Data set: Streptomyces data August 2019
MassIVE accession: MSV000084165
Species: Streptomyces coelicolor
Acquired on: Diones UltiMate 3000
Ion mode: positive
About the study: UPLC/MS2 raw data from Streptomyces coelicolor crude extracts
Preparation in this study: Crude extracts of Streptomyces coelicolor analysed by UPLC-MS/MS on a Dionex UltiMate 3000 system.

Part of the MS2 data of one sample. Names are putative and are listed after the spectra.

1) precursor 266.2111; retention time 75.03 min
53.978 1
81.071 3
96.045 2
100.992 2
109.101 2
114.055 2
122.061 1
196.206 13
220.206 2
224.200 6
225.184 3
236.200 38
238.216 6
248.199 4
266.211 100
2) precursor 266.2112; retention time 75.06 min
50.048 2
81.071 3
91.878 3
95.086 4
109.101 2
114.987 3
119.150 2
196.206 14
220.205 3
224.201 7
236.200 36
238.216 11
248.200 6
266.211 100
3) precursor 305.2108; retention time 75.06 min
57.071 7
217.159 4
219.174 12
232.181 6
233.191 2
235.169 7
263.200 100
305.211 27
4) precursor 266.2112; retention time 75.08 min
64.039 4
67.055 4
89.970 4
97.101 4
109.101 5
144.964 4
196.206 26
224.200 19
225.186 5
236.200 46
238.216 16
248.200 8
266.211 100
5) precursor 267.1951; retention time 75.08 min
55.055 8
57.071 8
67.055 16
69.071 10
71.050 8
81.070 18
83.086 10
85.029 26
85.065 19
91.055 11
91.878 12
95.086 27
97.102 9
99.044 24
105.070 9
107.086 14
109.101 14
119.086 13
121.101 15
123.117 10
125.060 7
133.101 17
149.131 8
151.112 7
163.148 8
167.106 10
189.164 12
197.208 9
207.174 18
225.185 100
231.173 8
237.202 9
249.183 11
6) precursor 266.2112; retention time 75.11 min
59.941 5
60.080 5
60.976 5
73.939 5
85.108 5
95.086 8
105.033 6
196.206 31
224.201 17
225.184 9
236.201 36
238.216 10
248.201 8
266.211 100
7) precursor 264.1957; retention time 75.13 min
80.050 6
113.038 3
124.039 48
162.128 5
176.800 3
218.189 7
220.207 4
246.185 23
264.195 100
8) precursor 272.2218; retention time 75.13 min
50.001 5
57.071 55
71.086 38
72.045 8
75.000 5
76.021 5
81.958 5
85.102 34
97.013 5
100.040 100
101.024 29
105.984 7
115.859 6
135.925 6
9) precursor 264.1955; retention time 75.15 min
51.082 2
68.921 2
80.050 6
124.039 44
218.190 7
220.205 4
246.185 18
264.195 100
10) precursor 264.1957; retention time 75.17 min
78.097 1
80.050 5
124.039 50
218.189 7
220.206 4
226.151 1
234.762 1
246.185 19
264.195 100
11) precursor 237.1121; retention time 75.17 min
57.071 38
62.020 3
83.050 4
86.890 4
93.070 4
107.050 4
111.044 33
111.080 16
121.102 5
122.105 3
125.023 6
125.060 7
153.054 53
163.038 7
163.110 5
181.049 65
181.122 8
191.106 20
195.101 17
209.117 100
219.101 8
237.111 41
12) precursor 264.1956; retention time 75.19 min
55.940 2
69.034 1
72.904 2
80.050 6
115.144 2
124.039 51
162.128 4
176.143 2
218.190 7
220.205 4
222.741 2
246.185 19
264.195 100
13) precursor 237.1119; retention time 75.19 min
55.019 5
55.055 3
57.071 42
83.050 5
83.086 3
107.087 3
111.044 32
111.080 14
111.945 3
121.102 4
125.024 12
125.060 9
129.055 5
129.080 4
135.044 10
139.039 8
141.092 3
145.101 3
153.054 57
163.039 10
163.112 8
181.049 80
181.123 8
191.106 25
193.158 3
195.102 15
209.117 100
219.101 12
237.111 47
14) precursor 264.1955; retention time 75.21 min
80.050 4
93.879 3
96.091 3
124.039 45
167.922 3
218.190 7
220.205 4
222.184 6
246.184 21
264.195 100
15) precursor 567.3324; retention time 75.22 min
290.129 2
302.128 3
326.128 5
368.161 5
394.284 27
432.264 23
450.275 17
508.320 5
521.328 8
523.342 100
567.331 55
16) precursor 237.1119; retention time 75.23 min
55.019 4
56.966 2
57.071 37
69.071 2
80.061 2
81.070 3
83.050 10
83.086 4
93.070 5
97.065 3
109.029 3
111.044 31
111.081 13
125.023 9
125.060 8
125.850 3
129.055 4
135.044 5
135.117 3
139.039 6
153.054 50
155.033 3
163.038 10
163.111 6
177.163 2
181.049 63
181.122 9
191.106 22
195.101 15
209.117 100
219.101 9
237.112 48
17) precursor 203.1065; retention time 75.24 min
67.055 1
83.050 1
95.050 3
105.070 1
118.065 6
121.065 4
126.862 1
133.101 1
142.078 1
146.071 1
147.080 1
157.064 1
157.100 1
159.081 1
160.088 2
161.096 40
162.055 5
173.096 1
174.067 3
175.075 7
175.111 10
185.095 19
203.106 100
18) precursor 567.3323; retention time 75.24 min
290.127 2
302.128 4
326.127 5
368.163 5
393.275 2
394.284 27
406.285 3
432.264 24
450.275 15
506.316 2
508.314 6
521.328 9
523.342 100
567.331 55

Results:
1 (266.2111): Composition C16H28NO2+; not identified further.
Assigned peaks: 81.071 = C6H9+; 96.045 = C5H6NO+; 109.101 = C8H13+; 114.055 = C5H8NO2+; 196.206 = C13H26N+ loss of C3H2O2; 220.206 = C15H26N+ loss of CH2O2; 224.200 = C14H26NO+ loss of C2H2O; 225.184 = C14H25O2+ loss of C2H3N; 236.200 = C15H26NO+ loss of CH2O; 238.216 = C15H28NO+ loss of CO; 248.199 = C16H26NO+ loss of H2O; 266.211 = precursor
2 (266.2112): Composition C16H28NO2+; not identified further.
Assigned peaks: 81.071 = C6H9+; 95.086 = C7H11+; 109.101 = C8H13+; 196.206 = C13H26N+ loss of C3H2O2; 220.205 = C15H26N+ loss of CH2O2; 224.201 = C14H26NO+ loss of C2H2O; 236.200 = C15H26NO+ loss of CH2O; 238.216 = C15H28NO+ loss of CO; 248.200 = C16H26NO+ loss of H2O; 266.211 = precursor
3 (305.2108): Composition C19H29O3+; not identified further.
Assigned peaks: 57.071 = C4H9+; 217.159 = C15H21O+ loss of C4H8O2; 219.174 = C15H23O+ loss of C4H6O2; 235.169 = C15H23O2+ loss of C4H6O; 263.200 = C17H27O2+ loss of C2H2O; 305.211 = precursor
Candidates for C19H30O4 [M+H-H2O]+, with the chance of each: CCOC(=O)CC(O)c1cc(C(C)(C)C)c(O)c(C(C)(C)C)c1 (in silico) (0.13); other (0.87)
4 (266.2112): Composition C16H28NO2+; not identified further.
Assigned peaks: 64.039 = CH6NO2+; 67.055 = C5H7+; 97.101 = C7H13+; 109.101 = C8H13+; 196.206 = C13H26N+ loss of C3H2O2; 224.200 = C14H26NO+ loss of C2H2O; 225.186 = C14H25O2+ loss of C2H3N; 236.200 = C15H26NO+ loss of CH2O; 238.216 = C15H28NO+ loss of CO; 248.200 = C16H26NO+ loss of H2O; 266.211 = precursor
5 (267.1951): Best ion formula, uncertain: C16H27O3+.
Assigned peaks: 55.055 = C4H7+; 57.071 = C4H9+; 67.055 = C5H7+; 69.071 = C5H9+; 71.050 = C4H7O+; 81.070 = C6H9+; 83.086 = C6H11+; 85.029 = C4H5O2+; 85.065 = C5H9O+; 91.055 = C7H7+; 95.086 = C7H11+; 97.102 = C7H13+; 99.044 = C5H7O2+; 105.070 = C8H9+; 107.086 = C8H11+; 109.101 = C8H13+; 119.086 = C9H11+; 121.101 = C9H13+; 123.117 = C9H15+; 125.060 = C7H9O2+; 133.101 = C10H13+; 149.131 = C11H17+; 151.112 = C10H15O+; 163.148 = C12H19+; 167.106 = C10H15O2+; 189.164 = C14H21+ loss of C2H6O3; 207.174 = C14H23O+ loss of C2H4O2; 225.185 = C14H25O2+ loss of C2H2O; 231.173 = C16H23O+ loss of 2 H2O; 249.183 = C16H25O2+ loss of H2O
6 (266.2112): Composition C16H28NO2+; not identified further.
Assigned peaks: 60.080 = C3H10N+; 95.086 = C7H11+; 105.033 = C7H5O+; 196.206 = C13H26N+ loss of C3H2O2; 224.201 = C14H26NO+ loss of C2H2O; 225.184 = C14H25O2+ loss of C2H3N; 236.201 = C15H26NO+ loss of CH2O; 238.216 = C15H28NO+ loss of CO; 248.201 = C16H26NO+ loss of H2O; 266.211 = precursor
7 (264.1957): Likely formula C16H25NO2 ([M+H]+, ion C16H26NO2+).
Assigned peaks: 80.050 = C5H6N+; 113.038 = C9H5+; 124.039 = C6H6NO2+; 162.128 = C11H16N+; 218.189 = C15H24N+ loss of CH2O2; 220.207 = C15H26N+ loss of CO2; 246.185 = C16H24NO+ loss of H2O; 264.195 = precursor
8 (272.2218): Likely formula C15H29NO3 ([M+H]+, ion C15H30NO3+).
Assigned peaks: 57.071 = C4H9+; 71.086 = C5H11+; 72.045 = C3H6NO+; 85.102 = C6H13+; 100.040 = C4H6NO2+; 101.024 = C4H5O3+
Candidates for C15H29NO3 [M+H]+, with the chance of each: CCCCCCCCCCCOC(=O)CCC(N)=O (in silico) (0.22); 4-oxo-4-(undecylamino)butanoic acid, CCCCCCCCCCCNC(=O)CCC(=O)O (0.10); other (0.68)
9 (264.1955): Likely formula C16H25NO2 ([M+H]+, ion C16H26NO2+).
Assigned peaks: 80.050 = C5H6N+; 124.039 = C6H6NO2+; 218.190 = C15H24N+ loss of CH2O2; 220.205 = C15H26N+ loss of CO2; 246.185 = C16H24NO+ loss of H2O; 264.195 = precursor
10 (264.1957): Likely formula C16H25NO2 ([M+H]+, ion C16H26NO2+).
Assigned peaks: 80.050 = C5H6N+; 124.039 = C6H6NO2+; 218.189 = C15H24N+ loss of CH2O2; 220.206 = C15H26N+ loss of CO2; 246.185 = C16H24NO+ loss of H2O; 264.195 = precursor
11 (237.1121): Composition C13H17O4+; not identified further.
Assigned peaks: 57.071 = C4H9+; 83.050 = C5H7O+; 93.070 = C7H9+; 107.050 = C7H7O+; 111.044 = C6H7O2+; 111.080 = C7H11O+; 121.102 = C9H13+; 125.023 = C6H5O3+; 125.060 = C7H9O2+; 153.054 = C8H9O3+ loss of C5H8O; 163.038 = C9H7O3+ loss of C4H10O; 163.110 = C11H15O+ loss of C2H2O3; 181.049 = C9H9O4+ loss of C4H8; 181.122 = C11H17O2+ loss of C2O2; 191.106 = C12H15O2+ loss of CH2O2; 195.101 = C11H15O3+ loss of C2H2O; 209.117 = C12H17O3+ loss of CO; 219.101 = C13H15O3+ loss of H2O; 237.111 = precursor
12 (264.1956): Likely formula C16H25NO2 ([M+H]+, ion C16H26NO2+).
Assigned peaks: 80.050 = C5H6N+; 124.039 = C6H6NO2+; 162.128 = C11H16N+; 218.190 = C15H24N+ loss of CH2O2; 220.205 = C15H26N+ loss of CO2; 246.185 = C16H24NO+ loss of H2O; 264.195 = precursor
13 (237.1119): Composition C13H17O4+; not identified further.
Assigned peaks: 55.019 = C3H3O+; 57.071 = C4H9+; 83.050 = C5H7O+; 111.044 = C6H7O2+; 111.080 = C7H11O+; 121.102 = C9H13+; 125.024 = C6H5O3+; 125.060 = C7H9O2+; 129.055 = C6H9O3+; 135.044 = C8H7O2+; 139.039 = C7H7O3+ loss of C6H10O; 153.054 = C8H9O3+ loss of C5H8O; 163.039 = C9H7O3+ loss of C4H10O; 163.112 = C11H15O+ loss of C2H2O3; 181.049 = C9H9O4+ loss of C4H8; 181.123 = C11H17O2+ loss of C2O2; 191.106 = C12H15O2+ loss of CH2O2; 195.102 = C11H15O3+ loss of C2H2O; 209.117 = C12H17O3+ loss of CO; 219.101 = C13H15O3+ loss of H2O; 237.111 = precursor
14 (264.1955): Likely formula C16H25NO2 ([M+H]+, ion C16H26NO2+).
Assigned peaks: 80.050 = C5H6N+; 124.039 = C6H6NO2+; 218.190 = C15H24N+ loss of CH2O2; 220.205 = C15H26N+ loss of CO2; 222.184 = C14H24NO+ loss of C2H2O; 246.184 = C16H24NO+ loss of H2O; 264.195 = precursor
15 (567.3324): No confident match or formula.
16 (237.1119): Composition C13H17O4+; not identified further.
Assigned peaks: 55.019 = C3H3O+; 57.071 = C4H9+; 83.050 = C5H7O+; 93.070 = C7H9+; 111.044 = C6H7O2+; 111.081 = C7H11O+; 125.023 = C6H5O3+; 125.060 = C7H9O2+; 129.055 = C6H9O3+; 135.044 = C8H7O2+; 139.039 = C7H7O3+ loss of C6H10O; 153.054 = C8H9O3+ loss of C5H8O; 163.038 = C9H7O3+ loss of C4H10O; 163.111 = C11H15O+ loss of C2H2O3; 181.049 = C9H9O4+ loss of C4H8; 181.122 = C11H17O2+ loss of C2O2; 191.106 = C12H15O2+ loss of CH2O2; 195.101 = C11H15O3+ loss of C2H2O; 209.117 = C12H17O3+ loss of CO; 219.101 = C13H15O3+ loss of H2O; 237.112 = precursor
17 (203.1065): Composition C13H15O2+; not identified further.
Assigned peaks: 95.050 = C6H7O+; 121.065 = C8H9O+ loss of C5H6O; 161.096 = C11H13O+ loss of C2H2O; 175.075 = C11H11O2+ loss of C2H4; 175.111 = C12H15O+ loss of CO; 185.095 = C13H13O+ loss of H2O; 203.106 = precursor
18 (567.3323): No annotation.
